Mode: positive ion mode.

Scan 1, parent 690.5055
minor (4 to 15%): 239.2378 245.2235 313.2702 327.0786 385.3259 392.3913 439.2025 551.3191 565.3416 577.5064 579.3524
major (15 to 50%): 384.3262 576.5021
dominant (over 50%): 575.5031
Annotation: Composition C37H73NO8P+; not identified further. Class: Glycerophospholipids. Estimated probability 0.95. It comes off at 622 s.
Fragment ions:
  239.2378 C16H31O+

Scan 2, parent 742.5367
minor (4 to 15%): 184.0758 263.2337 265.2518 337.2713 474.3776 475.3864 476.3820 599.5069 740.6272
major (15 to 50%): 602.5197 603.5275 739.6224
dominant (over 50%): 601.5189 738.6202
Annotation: Composition C41H77NO8P+; not identified further. Class: Glycerophospholipids. Estimated probability 0.99. It comes off at 558 s.
Fragment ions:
  184.0758 C12H10NO+
  265.2518 C18H33O+
  601.5189 C39H69O4+

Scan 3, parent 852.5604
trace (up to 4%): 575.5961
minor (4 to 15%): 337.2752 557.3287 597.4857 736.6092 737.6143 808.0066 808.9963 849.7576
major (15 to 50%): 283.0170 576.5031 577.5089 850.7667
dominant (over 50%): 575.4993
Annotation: Level 3: PI 34:2 | C43H79O13P | [M+NH4]+. It comes off at 512 s.
Fragment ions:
  597.4857 C32H70O7P+

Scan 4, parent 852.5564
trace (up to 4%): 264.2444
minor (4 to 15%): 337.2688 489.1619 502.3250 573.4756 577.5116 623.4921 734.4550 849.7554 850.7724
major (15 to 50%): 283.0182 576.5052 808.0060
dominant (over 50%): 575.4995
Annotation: Lipid: PI 34:2 (C43H79O13P, [M+NH4]+). It comes off at 481 s.

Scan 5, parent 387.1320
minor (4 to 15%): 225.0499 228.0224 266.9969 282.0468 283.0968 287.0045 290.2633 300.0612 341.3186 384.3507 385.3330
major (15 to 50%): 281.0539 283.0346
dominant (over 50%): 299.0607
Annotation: Not annotated. It comes off at 522 s.

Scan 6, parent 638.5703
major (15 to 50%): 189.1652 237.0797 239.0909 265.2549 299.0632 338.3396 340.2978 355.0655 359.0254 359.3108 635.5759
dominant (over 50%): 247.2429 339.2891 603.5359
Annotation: Lipid: DG 18:1_18:1 (C39H72O5, [M+NH4]+). Chain lengths come from the fragments; sn-positions and double-bond positions are open. It comes off at 590 s.
Fragment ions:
  247.2429 C18H31+
  339.2891 C21H39O3+
  603.5359 C39H71O4+ (H2O + NH3 lost)

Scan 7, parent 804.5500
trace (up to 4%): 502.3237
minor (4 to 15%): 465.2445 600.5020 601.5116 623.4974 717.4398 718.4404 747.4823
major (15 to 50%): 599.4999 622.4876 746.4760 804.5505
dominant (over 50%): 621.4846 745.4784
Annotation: Composition C44H80NNaO8P+; not identified further. Class: Glycerophospholipids. Estimated probability 0.99. It comes off at 535 s.
Fragment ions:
  718.4404 C38H66NNaO8P+ (C6H14 lost)
  745.4784 C41H71NaO8P+ (C3H9N lost)
  746.4760 C40H70NNaO8P+ (C4H10 lost)
  804.5505 precursor

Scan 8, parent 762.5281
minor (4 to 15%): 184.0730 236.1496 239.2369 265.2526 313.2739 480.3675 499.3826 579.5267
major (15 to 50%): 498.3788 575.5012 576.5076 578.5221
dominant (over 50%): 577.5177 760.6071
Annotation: Fragments are those of a phosphatidylserine. Mass fits PS 34:1, C40H76NO10P, as [M+H]+. Sum composition; the individual chains are not resolved. It comes off at 732 s.
Fragment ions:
  236.1496 C10H22NO5+
  239.2369 C16H31O+
  265.2526 C18H33O+
  313.2739 C19H37O3+
  480.3675 C28H50NO5+
  498.3788 C28H52NO6+
  575.5012 C37H67O4+
  577.5177 C37H69O4+

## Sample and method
Acquired on: maXis
Run details: method: C18 reversed phase, ESI, maXis Q-TOF; run type: blank
Data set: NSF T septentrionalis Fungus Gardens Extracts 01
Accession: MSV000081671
